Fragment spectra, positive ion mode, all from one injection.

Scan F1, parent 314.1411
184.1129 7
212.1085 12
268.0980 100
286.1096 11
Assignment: Coumarin 314, CCOC(=O)c1cc2cc3c4c(c2oc1=O)CCCN4CCC3 or a close isomer (C18H19NO4, [M+H]+). Likely class: Coumarins and derivatives. It comes off at 3.7 min.
Ranked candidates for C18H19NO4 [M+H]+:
- 0.45 Coumarin 314, CCOC(=O)c1cc2cc3c4c(c2oc1=O)CCCN4CCC3
- 0.55 something else
Assigned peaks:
- 286.1096 C16H16NO4+ (loss of C2H4)
- 268.0980 C16H14NO3+ (loss of C2H6O)
- 212.1085 C14H14NO+
- 184.1129 C13H14N+

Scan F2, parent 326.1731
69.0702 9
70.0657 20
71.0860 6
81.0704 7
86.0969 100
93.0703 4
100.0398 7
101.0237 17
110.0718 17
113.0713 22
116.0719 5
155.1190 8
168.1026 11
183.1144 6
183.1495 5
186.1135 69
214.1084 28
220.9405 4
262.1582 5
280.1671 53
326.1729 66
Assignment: Tentative composition C15H24N3O5+. Possibly formed in the source. It comes off at 3.7 min.
Assigned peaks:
- 326.1729 C15H24N3O5+ precursor
- 280.1671 C14H22N3O3+ (loss of CH2O2)
- 214.1084 C10H16NO4+
- 186.1135 C9H16NO3+
- 183.1495 C10H19N2O+
- 183.1144 C9H15N2O2+
- 168.1026 C9H14NO2+
- 155.1190 C8H15N2O+
- 116.0719 C5H10NO2+
- 113.0713 C5H9N2O+
- 110.0718 C5H8N3+
- 101.0237 C4H5O3+
- 100.0398 C4H6NO2+
- 93.0703 C7H9+
- 86.0969 C5H12N+
- 81.0704 C6H9+
- 71.0860 C5H11+
- 70.0657 C4H8N+
- 69.0702 C5H9+

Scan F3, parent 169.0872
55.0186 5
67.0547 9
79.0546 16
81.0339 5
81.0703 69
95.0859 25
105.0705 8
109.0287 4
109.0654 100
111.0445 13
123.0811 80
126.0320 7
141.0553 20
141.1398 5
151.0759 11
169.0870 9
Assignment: Ion formula C9H13O3+; adduct and structure open. It comes off at 3.7 min.
Assigned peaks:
- 169.0870 C9H13O3+ precursor
- 151.0759 C9H11O2+ (loss of H2O)
- 141.0553 C7H9O3+ (loss of C2H4)
- 123.0811 C8H11O+ (loss of CH2O2)
- 111.0445 C6H7O2+ (loss of C3H6O)
- 109.0654 C7H9O+ (loss of C2H4O2)
- 109.0287 C6H5O2+ (loss of C3H8O)
- 105.0705 C8H9+ (loss of CH2O2 + H2O)
- 95.0859 C7H11+ (loss of C2H2O3)
- 81.0703 C6H9+ (loss of C3H4O3)
- 81.0339 C5H5O+ (loss of C4H8O2)
- 79.0546 C6H7+ (loss of C3H6O3)
- 67.0547 C5H7+
- 55.0186 C3H3O+

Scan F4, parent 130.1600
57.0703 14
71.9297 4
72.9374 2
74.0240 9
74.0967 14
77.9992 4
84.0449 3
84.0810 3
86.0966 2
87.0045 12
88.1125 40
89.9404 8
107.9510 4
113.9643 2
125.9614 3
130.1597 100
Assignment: Ion formula C8H20N+; adduct and structure open. Likely class: Organonitrogen compounds. It comes off at 3.7 min.
Assigned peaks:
- 130.1597 C8H20N+ precursor
- 88.1125 C5H14N+ (loss of C3H6)
- 86.0966 C5H12N+ (loss of C3H8)
- 74.0967 C4H12N+ (loss of C4H8)
- 57.0703 C4H9+ (loss of C4H11N)

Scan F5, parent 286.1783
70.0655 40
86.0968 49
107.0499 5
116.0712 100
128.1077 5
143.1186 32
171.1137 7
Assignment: C13H24N3O4+; most likely C13H23N3O4 as [M+H]+. No structure assigned. Likely class: Carboxylic acids and derivatives. It comes off at 3.7 min.
Ranked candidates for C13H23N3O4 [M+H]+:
- 0.46 Gly-Ile-Pro, CCC(C)C(NC(=O)CN)C(=O)N1CCCC1C(=O)O
- 0.04 Gly-Leu-Pro, CC(C)CC(NC(=O)CN)C(=O)N1CCCC1C(=O)O
- 0.50 something else
Assigned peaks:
- 171.1137 C8H15N2O2+
- 143.1186 C7H15N2O+
- 128.1077 C7H14NO+
- 116.0712 C5H10NO2+
- 107.0499 C7H7O+
- 86.0968 C5H12N+
- 70.0655 C4H8N+

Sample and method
Sample origin: Mus musculus
MS platform: Q Exactive
Dataset: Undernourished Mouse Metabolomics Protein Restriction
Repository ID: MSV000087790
